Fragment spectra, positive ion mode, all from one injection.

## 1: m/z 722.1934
336.080|102 335.076|1000 [C16H15O8+] 318.069|81 317.066|817 [C16H13O7+] 299.055|289 [C16H11O6+] 289.071|83 [C15H13O6+] 271.060|298 [C15H11O5+] 255.065|167 [C15H11O4+] 247.060|87 [C13H11O5+] 237.076|169 [C12H13O5+] 227.070|80 [C14H11O3+] 219.065|401 [C12H11O4+] 205.050|688 [C11H9O4+] 201.055|150 [C12H9O3+] 189.055|163 [C11H9O3+] 177.055|732 [C10H9O3+] 141.018|935 [C6H5O4+] 113.023|61 [C5H5O3+]
Result: Likely formula C32H32O18 ([M+NH4]+, ion C32H36NO18+). (p = 0.95). It comes off at 2.6 min.

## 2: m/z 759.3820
617.293|35 401.240|126 341.134|32 328.151|33 306.145|61 305.143|334 304.139|1000 [C13H22NO7+] 286.128|70 [C13H20NO6+] 283.129|36 279.133|34 246.112|63 [C14H16NO3+] 213.087|49 [C9H13N2O4+] 201.123|177 [C9H17N2O3+] 147.084|118 146.081|898 [C6H12NO3+] 128.071|111 [C6H10NO2+] 116.071|33 111.044|63 [C6H7O2+]
Result: Formula C35H58N4O12S ([M+H]+), rings plus double bonds: 9. No structure assigned. It comes off at 2.7 min.

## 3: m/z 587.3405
587.339|458 [precursor] 402.242|56 401.240|394 [C18H33N4O6+ (C8H14N2O3 lost)] 388.226|98 387.224|682 [C17H31N4O6+] 386.248|101 301.139|83 283.129|147 [C13H19N2O5+] 201.123|1000 [C9H17N2O3+] 200.092|94 187.108|773 [C8H15N2O3+] 183.113|123 [C9H15N2O2+] 169.097|58 [C8H13N2O2+] 166.086|105 [C9H12NO2+] 165.102|65 [C9H13N2O+] 154.086|117 [C8H12NO2+] 116.071|62 100.039|56 [C4H6NO2+]
Result: C26H46N6O9, seen as [M+H]+. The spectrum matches desmethylenylnocardamine, O=C1CCC(=O)N(O)CCCCCNC(=O)CCC(=O)N(O)CCCCNC(=O)CCC(=O)N(O)CCCCCN1 (MSI level 2). It comes off at 2.8 min.

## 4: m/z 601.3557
601.356|352 [precursor] 402.243|95 401.240|899 [C18H33N4O6+] 383.229|32 301.139|75 283.129|163 219.134|33 [C9H19N2O4+] 202.127|46 201.123|1000 [C9H17N2O3+] 183.113|147 [C9H15N2O2+] 166.086|150 [C9H12NO2+] 165.102|73 [C9H13N2O+] 154.086|66 [C8H12NO2+] 146.081|70 129.102|40 120.081|38 102.091|38 [C5H12NO+] 100.039|63 [C4H6NO2+]
Result: Level 2: deferrioxamine E | C27H48N6O9 | [M+H]+ | O=C1CCC(=O)N(O)CCCCCNC(=O)CCC(=O)N(O)CCCCCNC(=O)CCC(=O)N(O)CCCCCN1 No standard was run, so an isomer is possible. Compound class: Macrolactams. It comes off at 3.0 min.

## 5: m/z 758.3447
305.142|83 304.139|1000 [C13H22NO7+] 286.129|81 [C13H20NO6+] 268.118|24 147.084|24 146.081|765 128.071|102 123.044|26 111.044|44 [C6H7O2+] 110.060|23
Result: Level 4: C32H56NO19+. It comes off at 3.0 min.

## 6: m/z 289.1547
289.155|185 [precursor] 272.128|55 [C16H18NO3+ (NH3 lost)] 271.144|63 [C16H19N2O2+ (H2O lost)] 254.118|34 248.148|38 247.144|96 [C14H19N2O2+ (C2H2O lost)] 244.153|86 243.149|1000 [C15H19N2O+ (CH2O2 lost)] 226.123|134 [C15H16NO+ (CH5NO2 lost)] 225.139|50 [C15H17N2+ (CH2O2 + H2O lost)] 219.149|26 201.110|46 200.107|673 [C13H14NO+ (C3H7NO2 lost)] 198.128|131 [C14H16N+ (C2H5NO3 lost)] 175.087|49 [C10H11N2O+ (C6H10O2 lost)] 162.128|46 [C11H16N+ (C5H5NO3 lost)] 129.102|47 [C6H13N2O+ (C10H8O2 lost)] 120.081|39
Result: Likely formula C16H20N2O3 ([M+H]+, ion C16H21N2O3+). (p = 0.97). It comes off at 3.3 min.
Chance of each structure for C16H20N2O3 [M+H]+: CC(C)=CCc1cc(O)c2c(CC(N)C(=O)O)c[nH]c2c1 6% | C=CC(C)(C)C1(CC(N)C(=O)O)C(=O)Nc2ccccc21 (in silico) 5% | other 89%

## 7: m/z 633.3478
487.100|26 469.089|30 419.250|131 [C18H35N4O7+] 415.219|24 377.182|22 301.140|39 283.129|23 279.134|20 219.134|141 [C9H19N2O4+] 216.106|39 215.103|1000 201.123|195 [C9H17N2O3+] 130.086|20 113.060|24 100.039|28
Result: Likely formula C27H48N6O11 ([M+H]+, ion C27H49N6O11+). (p = 0.97). It comes off at 3.4 min.
Chance of each structure for C27H48N6O11 [M+H]+: O=C(O)CCC(=O)NCCCCCN(O)C(=O)CCC(=O)NCCCCCN(O)C(=O)CCC(=O)NCCCCC[N+](=O)[O-] (in silico) 14% | CC(=O)N(O)CCCNC(=O)CCC(=O)N(O)CCCCCNC(=O)CCC(=O)N(O)CCCCCNC(=O)CCC(=O)O (in silico) 3% | other 83%

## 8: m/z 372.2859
372.286|1000 [precursor] 355.278|34 354.275|297 [C19H36N3O3+ (H2O lost)] 337.248|27 [C19H33N2O3+ (H2O + NH3 lost)] 336.265|9 311.289|15 310.285|147 [C18H36N3O+ (CH2O3 lost)] 305.222|16 [C18H29N2O2+ (CH9NO2 lost)] 298.249|18 [C16H32N3O2+ (C3H6O2 lost)] 298.237|25 [C17H32NO3+ (C2H6N2O lost)] 293.278|12 292.275|141 [C18H34N3+ (CH4O4 lost)] 280.239|19 [C16H30N3O+ (C3H8O3 lost)] 231.185|6
Result: Likely formula C19H37N3O4 ([M+H]+, ion C19H38N3O4+). (p = 0.86). It comes off at 3.5 min.

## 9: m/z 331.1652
313.154|116 [C18H21N2O3+ (H2O lost)] 296.128|24 295.144|24 271.144|41 [C16H19N2O2+ (C2H4O2 lost)] 268.153|33 267.149|382 [C17H19N2O+ (CH2O2 + H2O lost)] 255.121|87 254.117|1000 [C16H16NO2+ (C2H7NO2 lost)] 253.133|52 [C16H17N2O+ (C2H6O3 lost)] 250.123|41 [C17H16NO+ (CH7NO3 lost)] 236.107|141 [C16H14NO+ (C2H9NO3 lost)] 226.142|25 225.139|360 [C15H17N2+ (C3H6O4 lost)] 212.107|46 [C14H14NO+ (C4H9NO3 lost)] 208.112|34 198.128|35 197.115|24 196.112|345 [C14H14N+ (C4H9NO4 lost)]
Result: Likely formula C18H22N2O4 ([M+H]+, ion C18H23N2O4+). (p = 0.99). It comes off at 3.5 min.

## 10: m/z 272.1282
272.128|1000 [precursor] 255.121|74 254.118|578 [C16H16NO2+ (H2O lost)] 236.107|227 [C16H14NO+ (2 H2O lost)] 230.081|45 [C13H12NO3+ (C3H6 lost)] 227.126|45 226.123|662 [C15H16NO+ (CH2O2 lost)] 214.086|85 [C13H12NO2+ (C3H6O lost)] 212.107|235 [C14H14NO+ (C2H4O2 lost)] 210.128|73 [C15H16N+ (CH2O3 lost)] 208.112|326 [C15H14N+ (CH2O2 + H2O lost)] 198.128|83 [C14H16N+ (C2H2O3 lost)] 197.120|188 [C14H15N+•] 196.112|774 [C14H14N+ (C2H4O3 lost)] 194.096|64 [C14H12N+ (C2H6O3 lost)] 184.112|325 [C13H14N+ (C3H4O3 lost)] 182.096|91 [C13H12N+ (C3H6O3 lost)] 130.065|40 [C9H8N+ (C7H10O3 lost)]
Result: Ion formula C16H18NO3+; adduct and structure open. (p = 1.00). It comes off at 3.6 min.

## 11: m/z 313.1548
313.154|21 [precursor] 271.108|23 267.149|236 [C17H19N2O+ (CH2O2 lost)] 255.121|75 254.117|1000 [C16H16NO2+ (C2H5NO lost)] 253.134|35 250.123|44 [C17H16NO+ (CH5NO2 lost)] 236.107|213 [C16H14NO+ (C2H7NO2 lost)] 226.142|32 225.139|476 [C15H17N2+ (C3H4O3 lost)] 224.131|21 212.107|111 [C14H14NO+ (C4H7NO2 lost)] 210.128|30 208.112|60 [C15H14N+ (C3H7NO3 lost)] 198.128|64 [C14H16N+ (C4H5NO3 lost)] 196.112|344 [C14H14N+ (C4H7NO3 lost)] 194.096|23 184.112|27
Result: Ion formula C18H21N2O3+; adduct and structure open. (p = 1.00). It comes off at 3.6 min.

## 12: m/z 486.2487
454.222|298 [C26H32NO6+ (CH4O lost)] 436.212|200 [C26H30NO5+ (CH6O2 lost)] 404.185|72 [C25H26NO4+ (C2H10O3 lost)] 346.129|225 [C18H20NO6+ (C9H16O lost)] 328.118|104 [C18H18NO5+ (C9H18O2 lost)] 318.134|101 [C17H20NO5+ (C10H16O2 lost)] 286.107|70 [C16H16NO4+] 260.092|80 [C14H14NO4+] 204.138|80 [C13H18NO+] 188.115|71 187.112|1000 [C13H15O+] 172.088|275 [C12H12O+•] 169.101|103 [C13H13+] 159.117|902 [C12H15+] 159.081|112 [C11H11O+] 145.101|71 [C11H13+] 131.086|110 [C10H11+] 107.086|262 [C8H11+]
Result: Likely formula C27H35NO7 ([M+H]+, ion C27H36NO7+). (p = 0.95). It comes off at 3.8 min.

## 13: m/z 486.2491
454.223|363 [C26H32NO6+ (CH4O lost)] 436.212|277 [C26H30NO5+ (CH6O2 lost)] 404.186|127 [C25H26NO4+ (C2H10O3 lost)] 394.201|88 [C24H28NO4+ (C3H8O3 lost)] 376.191|137 [C24H26NO3+ (C3H10O4 lost)] 346.129|218 [C18H20NO6+ (C9H16O lost)] 328.118|119 [C18H18NO5+ (C9H18O2 lost)] 318.134|105 [C17H20NO5+ (C10H16O2 lost)] 260.092|119 [C14H14NO4+] 204.138|82 [C13H18NO+] 187.112|1000 [C13H15O+] 172.088|329 [C12H12O+•] 169.101|102 [C13H13+] 161.133|82 [C12H17+] 159.117|955 [C12H15+] 159.081|117 [C11H11O+] 131.086|131 [C10H11+] 107.086|300 [C8H11+]
Result: Likely formula C27H35NO7 ([M+H]+, ion C27H36NO7+). (p = 0.95). It comes off at 3.9 min.

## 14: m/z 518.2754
454.223|339 [C26H32NO6+ (C2H8O2 lost)] 436.212|253 [C26H30NO5+ (C2H10O3 lost)] 346.129|195 [C18H20NO6+ (C10H20O2 lost)] 328.118|91 [C18H18NO5+ (C10H22O3 lost)] 318.134|85 [C17H20NO5+] 262.071|99 [C13H12NO5+] 250.107|75 [C13H16NO4+] 191.143|94 [C13H19O+] 187.112|822 [C13H15O+] 184.061|77 [C8H10NO4+] 172.088|288 [C12H12O+•] 169.101|103 [C13H13+] 161.133|171 [C12H17+] 159.117|1000 [C12H15+] 159.081|104 [C11H11O+] 131.086|121 [C10H11+] 119.086|84 [C9H11+] 107.086|270 [C8H11+]
Result: Likely formula C28H39NO8 ([M+H]+, ion C28H40NO8+). (p = 0.96). It comes off at 3.9 min.

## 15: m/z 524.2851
268.118|318 [C13H18NO5+] 250.107|93 [C13H16NO4+] 238.107|128 [C12H16NO4+] 237.095|79 236.092|1000 [C12H14NO4+] 222.112|83 [C12H16NO3+] 220.097|95 [C12H14NO3+] 218.081|68 [C12H12NO3+] 208.097|251 [C11H14NO3+] 207.138|68 [C13H19O2+] 206.081|63 [C11H12NO3+] 192.102|85 [C11H14NO2+] 189.127|129 [C13H17O+] 178.086|64 [C10H12NO2+] 161.132|94 [C12H17+] 152.034|259 [C7H6NO3+] 111.080|56 [C7H11O+] 107.085|138 [C8H11+]
Result: Ion formula C27H42NO9+; adduct and structure open. Another ion of the same compound would help confirm this. (p = 0.98). It comes off at 4.3 min.

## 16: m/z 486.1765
358.120|28 294.121|115 293.117|1000 [C19H17O3+ (C6H11NO6 lost)] 279.096|22 278.094|219 [C18H14O3+•] 262.095|47 261.091|601 [C18H13O2+] 141.018|25
Result: [M+NH4]+ of C25H24O9. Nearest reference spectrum Echoside B, COc1c(-c2ccccc2)cc(OC2OC(C(=O)O)C(O)C(O)C2O)c(-c2ccccc2)c1O; the fit is partial, so an isomer is as likely. Class: Benzene and substituted derivatives. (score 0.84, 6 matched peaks). It comes off at 4.5 min.

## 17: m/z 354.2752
354.275|1000 [precursor] 337.249|9 [C19H33N2O3+ (NH3 lost)] 336.264|21 [C19H34N3O2+ (H2O lost)] 308.900|10 305.223|9 [C18H29N2O2+ (CH7NO lost)] 298.238|45 [C17H32NO3+ (C2H4N2 lost)] 293.278|26 292.275|214 [C18H34N3+ (CH2O3 lost)] 287.211|6 280.240|21 280.226|10 [C17H30NO2+ (C2H6N2O lost)] 254.223|63 [C14H28N3O+ (C5H8O2 lost)] 223.181|11 [C13H23N2O+ (C6H13NO2 lost)] 139.112|6 123.080|10 [C8H11O+] 109.065|5 101.060|7
Result: Likely formula C19H35N3O3 ([M+H]+, ion C19H36N3O3+). (p = 0.94). It comes off at 4.5 min.

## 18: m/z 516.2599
452.206|104 [C26H30NO6+ (C2H8O2 lost)] 402.169|101 [C25H24NO4+ (C3H14O4 lost)] 236.091|105 [C12H14NO4+] 204.065|159 [C11H10NO3+] 187.112|460 [C13H15O+] 185.096|116 [C13H13O+] 172.088|147 [C12H12O+•] 161.096|92 [C11H13O+] 159.117|1000 [C12H15+] 159.080|121 [C11H11O+] 151.075|146 [C9H11O2+] 149.096|161 [C10H13O+] 131.085|149 [C10H11+] 123.080|135 [C8H11O+] 119.085|114 [C9H11+] 109.065|94 [C7H9O+] 107.086|434 [C8H11+] 105.070|98 [C8H9+]
Result: Ion formula C28H38NO8+; adduct and structure open. (p = 0.99). It comes off at 4.7 min.

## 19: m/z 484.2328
452.206|369 [C26H30NO6+ (CH4O lost)] 434.196|217 [C26H28NO5+ (CH6O2 lost)] 421.354|432 396.358|173 376.139|352 [C19H22NO7+ (C8H12 lost)] 344.113|146 [C18H18NO6+ (C9H16O lost)] 318.134|130 [C17H20NO5+ (C10H14O2 lost)] 316.118|208 [C17H18NO5+ (C10H16O2 lost)] 264.087|176 [C13H14NO5+] 262.071|295 [C13H12NO5+] 242.118|164 [C15H16NO2+] 214.123|207 [C14H16NO+] 202.123|156 [C13H16NO+] 187.112|471 [C13H15O+] 185.096|135 [C13H13O+] 172.088|222 [C12H12O+•] 159.117|729 [C12H15+] 107.086|1000 [C8H11+]
Result: Ion formula C27H34NO7+; adduct and structure open. (p = 0.98). It comes off at 4.7 min.

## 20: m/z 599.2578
599.258|251 [precursor] 555.268|51 [C28H40N2NaO8+ (CO2 lost)] 539.244|116 538.241|562 [C28H37NNaO8+ (CH3NO2 lost)] 523.242|46 507.218|178 506.215|1000 488.204|42 478.220|29 474.189|51 458.178|86 414.152|66 [C20H25NNaO7+ (C9H15NO3 lost)] 267.086|39 224.092|46 [C11H14NO4+] 209.081|37 204.115|82 187.112|80 [C13H15O+] 159.117|83 [C12H15+]
Result: Likely formula C29H40N2O10 ([M+Na]+, ion C29H40N2NaO10+). (p = 0.98). It comes off at 4.8 min.
Chance of each structure for C29H40N2O10 [M+Na]+: Geldanamycin B, COC1=C2CC(C)CC(OC)C(O)C(C)C=C(C)C(OC(N)=O)C(OC)C=CC=C(C)C(=O)NC(=C2O)C(=O)C1=O 8% | COC1=C2CC(C)CC(OC)C(O)C(C)(O)C=C(C)C(OC(N)=O)C(OC)C=CC=C(C)C(=O)NC(=CC1=O)C2=O 7% | other 85%

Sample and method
Species: Streptomyces sp.
Acquired on: Q Exactive
Preparation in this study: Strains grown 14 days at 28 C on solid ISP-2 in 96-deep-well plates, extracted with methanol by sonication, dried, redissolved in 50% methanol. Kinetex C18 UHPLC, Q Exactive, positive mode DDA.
Material: culture extract
Extract: methanol
Method: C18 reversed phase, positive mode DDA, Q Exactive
Medium: ISP-2 agar
Time: 14 days
Dataset: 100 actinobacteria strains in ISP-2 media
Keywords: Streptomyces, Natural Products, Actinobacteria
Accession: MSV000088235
